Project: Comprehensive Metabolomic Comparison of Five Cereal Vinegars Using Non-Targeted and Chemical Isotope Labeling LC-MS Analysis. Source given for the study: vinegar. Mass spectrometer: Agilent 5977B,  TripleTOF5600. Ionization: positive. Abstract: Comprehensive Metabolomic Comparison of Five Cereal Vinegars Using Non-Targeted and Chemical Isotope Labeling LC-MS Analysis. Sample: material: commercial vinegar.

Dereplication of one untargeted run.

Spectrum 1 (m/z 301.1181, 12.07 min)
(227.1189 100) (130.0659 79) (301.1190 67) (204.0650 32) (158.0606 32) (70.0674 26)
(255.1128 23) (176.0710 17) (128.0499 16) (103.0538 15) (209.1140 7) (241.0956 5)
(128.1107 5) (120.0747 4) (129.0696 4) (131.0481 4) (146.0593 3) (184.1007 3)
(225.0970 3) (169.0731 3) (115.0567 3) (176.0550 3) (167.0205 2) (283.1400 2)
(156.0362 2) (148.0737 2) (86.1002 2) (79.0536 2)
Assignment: C16H17N2O4+; most likely C16H16N2O4 as [M+H]+. No structure assigned.
Assigned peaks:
- 103.0538 C8H7+
- 128.0499 C9H6N+
- 129.0696 C10H9+
- 130.0659 C9H8N+
- 158.0606 C10H8NO+
- 176.0710 C10H10NO2+
- 204.0650 C11H10NO3+ (loss of C5H7NO)
- 227.1189 C14H15N2O+ (loss of C2H2O3)
- 241.0956 C14H13N2O2+ (loss of C2H4O2)
- 255.1128 C15H15N2O2+ (loss of CH2O2)
- 301.1190 C16H17N2O4+ precursor

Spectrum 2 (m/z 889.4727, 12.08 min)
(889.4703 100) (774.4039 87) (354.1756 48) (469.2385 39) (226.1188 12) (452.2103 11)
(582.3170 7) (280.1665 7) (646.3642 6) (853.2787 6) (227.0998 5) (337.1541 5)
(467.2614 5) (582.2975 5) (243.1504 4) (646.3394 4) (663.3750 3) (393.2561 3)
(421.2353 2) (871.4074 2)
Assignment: No annotation.

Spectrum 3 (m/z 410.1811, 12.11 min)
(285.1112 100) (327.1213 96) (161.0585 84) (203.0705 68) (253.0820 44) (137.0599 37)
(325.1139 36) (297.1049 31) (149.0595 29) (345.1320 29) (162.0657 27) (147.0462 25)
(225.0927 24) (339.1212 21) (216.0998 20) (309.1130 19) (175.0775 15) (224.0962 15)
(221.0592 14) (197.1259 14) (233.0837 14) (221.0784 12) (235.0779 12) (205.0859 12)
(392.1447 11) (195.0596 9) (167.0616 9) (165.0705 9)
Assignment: Composition C20H28NO8+; not identified further.
Assigned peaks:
- 137.0599 C8H9O2+
- 149.0595 C9H9O2+
- 161.0585 C10H9O2+
- 165.0705 C13H9+
- 203.0705 C12H11O3+
- 205.0859 C12H13O3+
- 221.0592 C15H9O2+
- 225.0927 C15H13O2+
- 285.1112 C17H17O4+
- 309.1130 C19H17O4+
- 325.1139 C15H19NO7+•
- 327.1213 C19H19O5+ (loss of CH9NO3)
- 339.1212 C20H19O5+ (loss of H9NO3)
- 345.1320 C19H21O6+ (loss of CH7NO2)
- 392.1447 C20H24O8+•

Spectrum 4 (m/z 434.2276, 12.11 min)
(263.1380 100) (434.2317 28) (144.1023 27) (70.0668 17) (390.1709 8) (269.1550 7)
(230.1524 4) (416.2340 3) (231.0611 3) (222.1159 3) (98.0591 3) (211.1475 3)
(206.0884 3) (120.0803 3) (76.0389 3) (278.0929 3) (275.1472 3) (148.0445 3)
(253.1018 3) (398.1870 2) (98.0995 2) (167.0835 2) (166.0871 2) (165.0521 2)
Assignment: C22H32N3O6+; most likely C22H31N3O6 as [M+H]+. No structure assigned.
Assigned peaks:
- 144.1023 C7H14NO2+
- 230.1524 C15H20NO+
- 263.1380 C14H19N2O3+
- 269.1550 C18H21O2+
- 434.2317 C22H32N3O6+ precursor

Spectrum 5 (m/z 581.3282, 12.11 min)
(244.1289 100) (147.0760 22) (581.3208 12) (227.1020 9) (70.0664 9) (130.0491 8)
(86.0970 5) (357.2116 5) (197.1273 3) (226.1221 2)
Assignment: C27H45N6O8+; most likely C27H44N6O8 as [M+H]+. No structure assigned. Class: Polypeptides.
Assigned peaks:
- 70.0664 C4H8N+
- 86.0970 C5H12N+
- 130.0491 C5H8NO3+
- 147.0760 C5H11N2O3+
- 227.1020 C10H15N2O4+
- 244.1289 C10H18N3O4+

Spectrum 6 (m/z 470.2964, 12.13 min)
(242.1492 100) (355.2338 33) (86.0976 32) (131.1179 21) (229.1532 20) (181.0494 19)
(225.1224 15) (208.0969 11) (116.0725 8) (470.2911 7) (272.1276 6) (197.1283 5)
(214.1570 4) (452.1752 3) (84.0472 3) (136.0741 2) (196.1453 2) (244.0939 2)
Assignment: C22H40N5O6+; most likely C22H39N5O6 as [M+H]+. No structure assigned.
Possible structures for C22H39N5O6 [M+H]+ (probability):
- CC(C)CC(N)C(=O)NC(CCC(N)=O)C(=O)NC(CC(C)C)C(=O)N1CCCC1C(=O)O (in silico) 0.06
- CCC(C)C(NC(=O)C(CCC(N)=O)NC(=O)C(N)CC(C)C)C(=O)N1CCCC1C(=O)O (in silico) 0.04
- none of these 0.90
Assigned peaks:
- 86.0976 C5H12N+
- 131.1179 C6H15N2O+
- 181.0494 C9H9O4+
- 197.1283 C10H17N2O2+
- 208.0969 C11H14NO3+
- 225.1224 C11H17N2O3+
- 242.1492 C11H20N3O3+
- 355.2338 C17H31N4O4+

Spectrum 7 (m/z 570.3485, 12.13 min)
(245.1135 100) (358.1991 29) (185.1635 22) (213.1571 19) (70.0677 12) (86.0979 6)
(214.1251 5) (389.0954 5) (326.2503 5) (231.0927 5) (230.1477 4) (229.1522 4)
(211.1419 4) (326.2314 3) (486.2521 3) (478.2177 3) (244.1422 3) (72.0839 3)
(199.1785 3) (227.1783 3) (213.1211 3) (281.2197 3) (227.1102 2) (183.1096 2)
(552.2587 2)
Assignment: C27H48N5O8+; most likely C27H47N5O8 as [M+H]+. No structure assigned. Class: Polypeptides.
Assigned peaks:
- 245.1135 C10H17N2O5+
- 326.2503 C22H32NO+
- 358.1991 C16H28N3O6+

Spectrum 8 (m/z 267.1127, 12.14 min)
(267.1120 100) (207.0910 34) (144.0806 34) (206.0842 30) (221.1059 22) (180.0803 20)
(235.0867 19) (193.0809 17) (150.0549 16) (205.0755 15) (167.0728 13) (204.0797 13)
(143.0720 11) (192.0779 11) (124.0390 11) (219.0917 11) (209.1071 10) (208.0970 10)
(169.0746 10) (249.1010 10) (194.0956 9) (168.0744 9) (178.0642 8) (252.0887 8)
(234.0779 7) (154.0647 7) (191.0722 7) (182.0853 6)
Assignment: C16H15N2O2+; most likely C16H14N2O2 as [M+H]+. No structure assigned.
Assigned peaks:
- 124.0390 C6H6NO2+
- 143.0720 C10H9N+•
- 144.0806 C10H10N+
- 150.0549 C8H8NO2+
- 154.0647 C11H8N+
- 167.0728 C12H9N+•
- 178.0642 C13H8N+ (loss of C3H7NO2)
- 180.0803 C13H10N+ (loss of C3H5NO2)
- 191.0722 C14H9N+•
- 194.0956 C14H12N+ (loss of C2H3NO2)
- 204.0797 C15H10N+ (loss of CH5NO2)
- 205.0755 C14H9N2+ (loss of C2H6O2)
- 206.0842 C14H10N2+•
- 207.0910 C14H11N2+ (loss of C2H4O2)
- 209.1071 C14H13N2+ (loss of C2H2O2)
- 219.0917 C15H11N2+ (loss of CH4O2)
- 221.1059 C15H13N2+ (loss of CH2O2)
- 234.0779 C15H10N2O+•
- 235.0867 C15H11N2O+ (loss of CH4O)
- 249.1010 C16H13N2O+ (loss of H2O)
- 252.0887 C15H12N2O2+•
- 267.1120 C16H15N2O2+ precursor

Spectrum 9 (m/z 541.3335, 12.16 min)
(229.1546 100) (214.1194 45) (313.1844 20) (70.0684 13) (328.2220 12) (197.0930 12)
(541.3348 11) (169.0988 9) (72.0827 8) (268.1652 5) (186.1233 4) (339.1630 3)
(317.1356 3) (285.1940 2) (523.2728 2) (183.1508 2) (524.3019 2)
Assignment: C25H45N6O7+; most likely C25H44N6O7 as [M+H]+. No structure assigned.
Assigned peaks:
- 197.0930 C9H13N2O3+
- 214.1194 C9H16N3O3+
- 229.1546 C11H21N2O3+
- 268.1652 C13H22N3O3+
- 328.2220 C16H30N3O4+
- 541.3348 C25H45N6O7+ precursor

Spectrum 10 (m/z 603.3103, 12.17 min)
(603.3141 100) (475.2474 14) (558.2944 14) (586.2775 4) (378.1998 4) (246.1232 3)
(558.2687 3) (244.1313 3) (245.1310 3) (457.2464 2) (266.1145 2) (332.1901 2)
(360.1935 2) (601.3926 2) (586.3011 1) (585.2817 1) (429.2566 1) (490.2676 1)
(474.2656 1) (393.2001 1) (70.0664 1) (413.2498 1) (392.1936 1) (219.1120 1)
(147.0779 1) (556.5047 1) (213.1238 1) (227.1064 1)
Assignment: C27H44N6NaO8+; most likely C27H44N6O8 as [M+Na]+. No structure assigned. Another ion of the same compound would help confirm this.
Assigned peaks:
- 147.0779 C8H12NaO+
- 227.1064 C15H15O2+
- 244.1313 C13H19NNaO2+
- 332.1901 C11H27N5NaO5+
- 457.2464 C24H33N4O5+
- 490.2676 C24H36N5O6+
- 558.2687 C26H39N4NaO8+•
- 603.3141 C27H44N6NaO8+ precursor

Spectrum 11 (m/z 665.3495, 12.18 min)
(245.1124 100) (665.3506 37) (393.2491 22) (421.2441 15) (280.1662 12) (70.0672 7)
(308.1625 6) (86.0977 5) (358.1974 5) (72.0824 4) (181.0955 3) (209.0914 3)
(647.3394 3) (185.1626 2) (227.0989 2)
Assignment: C31H49N6O10+; most likely C31H48N6O10 as [M+H]+. No structure assigned.
Assigned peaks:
- 245.1124 C10H17N2O5+
- 280.1662 C14H22N3O3+
- 358.1974 C16H28N3O6+
- 665.3506 C31H49N6O10+ precursor

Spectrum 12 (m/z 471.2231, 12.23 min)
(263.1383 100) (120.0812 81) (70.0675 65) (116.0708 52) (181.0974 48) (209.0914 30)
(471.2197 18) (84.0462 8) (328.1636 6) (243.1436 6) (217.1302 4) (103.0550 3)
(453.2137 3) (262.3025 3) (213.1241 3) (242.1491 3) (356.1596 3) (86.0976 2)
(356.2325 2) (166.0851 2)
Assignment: C24H31N4O6+; most likely C24H30N4O6 as [M+H]+. No structure assigned.
Possible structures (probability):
- O=C1CCC(C(=O)N2CCCC2C(=O)NC(Cc2ccccc2)C(=O)N2CCCC2C(=O)O)N1 as [M+H]+ (in silico) 0.07
- O=C1CCC(C(=O)N2CCCC2C(=O)N2CCCC2C(=O)NC(Cc2ccccc2)C(=O)O)N1 as [M+H]+ (in silico) 0.05
- NC(CCC(=O)O)C(=O)N1CCCC1C(=O)NC(Cc1ccccc1)C(=O)N1CCCC1C(=O)O as [M+H-H2O]+ (in silico) 0.03
- none of these 0.85
Assigned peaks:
- 116.0708 C5H10NO2+
- 120.0812 C8H10N+
- 181.0974 C9H13N2O2+
- 209.0914 C10H13N2O3+
- 217.1302 C8H17N4O3+
- 243.1436 C10H19N4O3+
- 263.1383 C14H19N2O3+
- 471.2197 C24H31N4O6+ precursor

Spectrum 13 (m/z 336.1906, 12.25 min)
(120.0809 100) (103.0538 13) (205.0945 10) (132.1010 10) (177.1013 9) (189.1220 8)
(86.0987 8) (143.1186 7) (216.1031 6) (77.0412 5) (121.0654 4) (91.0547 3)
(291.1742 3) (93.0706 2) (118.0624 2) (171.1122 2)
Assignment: C17H26N3O4+; most likely C17H25N3O4 as [M+H]+. No structure assigned. Class: Polypeptides.
Possible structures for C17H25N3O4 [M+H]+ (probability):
- Phe-Gly-Leu, CC(C)CC(NC(=O)CNC(=O)C(N)Cc1ccccc1)C(=O)O 0.46
- Phe-Gly-Ile, CCC(C)C(NC(=O)CNC(=O)C(N)Cc1ccccc1)C(=O)O 0.05
- none of these 0.49
Assigned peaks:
- 103.0538 C8H7+
- 120.0809 C8H10N+
- 121.0654 C8H9O+
- 132.1010 C6H14NO2+
- 143.1186 C7H15N2O+
- 177.1013 C10H13N2O+
- 189.1220 C8H17N2O3+
- 216.1031 C13H14NO2+

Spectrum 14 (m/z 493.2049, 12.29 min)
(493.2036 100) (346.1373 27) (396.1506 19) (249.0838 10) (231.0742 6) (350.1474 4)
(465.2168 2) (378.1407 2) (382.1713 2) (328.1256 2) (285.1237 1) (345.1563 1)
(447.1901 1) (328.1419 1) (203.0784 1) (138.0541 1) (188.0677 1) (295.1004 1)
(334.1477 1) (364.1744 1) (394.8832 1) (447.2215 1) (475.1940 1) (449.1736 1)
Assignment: C24H30N4NaO6+; most likely C24H30N4O6 as [M+Na]+. No structure assigned. Class: Polypeptides.
Possible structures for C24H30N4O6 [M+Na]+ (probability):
- O=C1CCC(C(=O)N2CCCC2C(=O)NC(Cc2ccccc2)C(=O)N2CCCC2C(=O)O)N1 (in silico) 0.07
- O=C1CCC(C(=O)N2CCCC2C(=O)N2CCCC2C(=O)NC(Cc2ccccc2)C(=O)O)N1 (in silico) 0.07
- none of these 0.86
Assigned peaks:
- 328.1256 C15H19N3NaO4+
- 378.1407 C19H21N3NaO4+
- 382.1713 C19H25N3NaO4+
- 396.1506 C19H23N3NaO5+ (loss of C5H7NO)
- 493.2036 C24H30N4NaO6+ precursor

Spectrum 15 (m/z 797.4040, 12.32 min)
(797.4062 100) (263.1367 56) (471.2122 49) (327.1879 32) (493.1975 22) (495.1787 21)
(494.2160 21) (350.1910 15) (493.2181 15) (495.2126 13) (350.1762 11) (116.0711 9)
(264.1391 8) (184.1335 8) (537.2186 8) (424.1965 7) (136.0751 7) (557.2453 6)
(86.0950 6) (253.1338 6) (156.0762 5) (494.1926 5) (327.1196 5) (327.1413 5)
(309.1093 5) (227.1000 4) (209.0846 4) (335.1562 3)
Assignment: Unassigned.

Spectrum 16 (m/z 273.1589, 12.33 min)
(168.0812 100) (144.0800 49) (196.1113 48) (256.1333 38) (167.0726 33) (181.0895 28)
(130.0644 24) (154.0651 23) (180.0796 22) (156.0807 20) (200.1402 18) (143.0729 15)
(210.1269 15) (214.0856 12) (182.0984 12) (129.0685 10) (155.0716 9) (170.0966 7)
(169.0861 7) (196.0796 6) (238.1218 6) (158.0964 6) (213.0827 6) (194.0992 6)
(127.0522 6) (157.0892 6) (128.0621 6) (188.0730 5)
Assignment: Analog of Spiro[cyclohexane-1,1'-[1H]pyrido[3,4-b]indole], 2',3',4',9'-tetrahydro- (c1ccc2c3c([nH]c2c1)C1(CCCCC1)NCC3); mass difference +31.9898, +O2. (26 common, 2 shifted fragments) That gives C16H20N2O2 ([M+H]+). The scaffold is a hypothesis.
Assigned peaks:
- 130.0644 C9H8N+
- 143.0729 C10H9N+•
- 144.0800 C10H10N+
- 154.0651 C11H8N+
- 156.0807 C11H10N+
- 158.0964 C11H12N+
- 167.0726 C12H9N+•
- 168.0812 C12H10N+
- 170.0966 C12H12N+
- 180.0796 C13H10N+ (loss of C3H11NO2)
- 181.0895 C13H11N+•
- 196.1113 C14H14N+ (loss of C2H7NO2)
- 210.1269 C15H16N+ (loss of CH5NO2)
- 214.0856 C13H12NO2+ (loss of C3H9N)
- 256.1333 C16H18NO2+ (loss of NH3)

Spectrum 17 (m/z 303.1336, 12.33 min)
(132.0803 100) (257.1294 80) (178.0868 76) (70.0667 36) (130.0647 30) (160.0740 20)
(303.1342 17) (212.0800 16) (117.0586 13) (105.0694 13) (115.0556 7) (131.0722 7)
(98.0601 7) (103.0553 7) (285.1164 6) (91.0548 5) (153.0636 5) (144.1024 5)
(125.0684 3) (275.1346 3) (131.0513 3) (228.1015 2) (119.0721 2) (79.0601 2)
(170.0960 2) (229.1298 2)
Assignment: C16H19N2O4+; most likely C16H18N2O4 as [M+H]+. No structure assigned. Class: Carboxylic acids and derivatives.
Possible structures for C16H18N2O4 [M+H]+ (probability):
- O=C(O)CN1C(=O)C2CCCN2C(=O)C1Cc1ccccc1 (in silico) 0.16
- none of these 0.84
Assigned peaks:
- 91.0548 C7H7+
- 98.0601 C5H8NO+
- 103.0553 C8H7+
- 105.0694 C8H9+
- 130.0647 C9H8N+
- 132.0803 C9H10N+
- 144.1024 C7H14NO2+
- 178.0868 C10H12NO2+
- 212.0800 C9H12N2O4+•
- 257.1294 C15H17N2O2+ (loss of CH2O2)
- 303.1342 C16H19N2O4+ precursor

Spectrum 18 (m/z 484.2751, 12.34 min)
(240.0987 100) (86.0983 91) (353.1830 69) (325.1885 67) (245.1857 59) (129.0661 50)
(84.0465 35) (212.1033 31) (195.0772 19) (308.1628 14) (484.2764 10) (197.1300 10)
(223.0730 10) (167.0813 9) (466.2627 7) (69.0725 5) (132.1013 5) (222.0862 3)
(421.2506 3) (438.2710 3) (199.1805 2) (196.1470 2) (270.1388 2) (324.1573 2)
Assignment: C22H38N5O7+; most likely C22H37N5O7 as [M+H]+. No structure assigned. Class: Polypeptides.
Assigned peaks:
- 129.0661 C5H9N2O2+
- 132.1013 C6H14NO2+
- 167.0813 C8H11N2O2+
- 195.0772 C9H11N2O3+
- 197.1300 C10H17N2O2+
- 212.1033 C9H14N3O3+
- 223.0730 C10H11N2O4+
- 240.0987 C10H14N3O4+
- 245.1857 C12H25N2O3+
- 353.1830 C16H25N4O5+
- 466.2627 C22H36N5O6+ (loss of H2O)
- 484.2764 C22H38N5O7+ precursor

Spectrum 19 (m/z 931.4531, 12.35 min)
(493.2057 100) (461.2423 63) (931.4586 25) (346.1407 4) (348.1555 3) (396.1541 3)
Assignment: No annotation.

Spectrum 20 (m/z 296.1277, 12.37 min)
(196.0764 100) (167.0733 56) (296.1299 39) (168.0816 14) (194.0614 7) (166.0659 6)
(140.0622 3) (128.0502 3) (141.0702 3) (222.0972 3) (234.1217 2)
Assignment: Tentative composition C18H18NO3+.
Assigned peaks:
- 166.0659 C12H8N+
- 167.0733 C12H9N+•
- 168.0816 C12H10N+
- 194.0614 C13H8NO+
- 196.0764 C13H10NO+
- 296.1299 C18H18NO3+ precursor

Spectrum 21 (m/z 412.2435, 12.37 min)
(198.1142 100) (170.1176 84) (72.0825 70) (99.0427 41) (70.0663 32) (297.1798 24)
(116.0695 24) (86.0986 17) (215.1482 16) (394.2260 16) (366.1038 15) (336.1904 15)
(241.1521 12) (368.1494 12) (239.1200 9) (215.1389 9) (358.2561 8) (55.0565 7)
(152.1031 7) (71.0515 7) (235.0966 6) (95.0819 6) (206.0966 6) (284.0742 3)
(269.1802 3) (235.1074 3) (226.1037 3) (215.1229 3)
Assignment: Composition C20H34N3O6+; not identified further. Class: Carboxylic acids and derivatives.
Assigned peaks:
- 70.0663 C4H8N+
- 116.0695 C5H10NO2+
- 152.1031 C4H14N3O3+
- 170.1176 C9H16NO2+
- 198.1142 C13H14N2+•
- 206.0966 C15H12N+
- 215.1389 C10H19N2O3+
- 235.0966 C13H15O4+
- 297.1798 C15H25N2O4+
- 336.1904 C17H26N3O4+ (loss of C3H8O2)

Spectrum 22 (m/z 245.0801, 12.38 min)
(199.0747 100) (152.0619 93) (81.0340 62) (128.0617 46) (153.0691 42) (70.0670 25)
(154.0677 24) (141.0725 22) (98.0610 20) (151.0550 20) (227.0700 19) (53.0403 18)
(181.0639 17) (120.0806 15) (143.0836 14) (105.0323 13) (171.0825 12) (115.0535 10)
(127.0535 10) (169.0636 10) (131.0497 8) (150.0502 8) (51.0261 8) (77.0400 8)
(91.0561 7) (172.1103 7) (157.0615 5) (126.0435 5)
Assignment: Ion C14H13O4+; neutral C14H12O4, RDBE 9; structure open.
Assigned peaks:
- 81.0340 C5H5O+
- 105.0323 C7H5O+
- 115.0535 C9H7+
- 127.0535 C10H7+
- 128.0617 C10H8+•
- 131.0497 C9H7O+
- 151.0550 C12H7+ (loss of C2H6O4)
- 152.0619 C12H8+•
- 153.0691 C12H9+ (loss of C2H4O4)
- 169.0636 C12H9O+ (loss of C2H4O3)
- 181.0639 C13H9O+ (loss of CH2O2 + H2O)
- 199.0747 C13H11O2+ (loss of CH2O2)
- 227.0700 C14H11O3+ (loss of H2O)
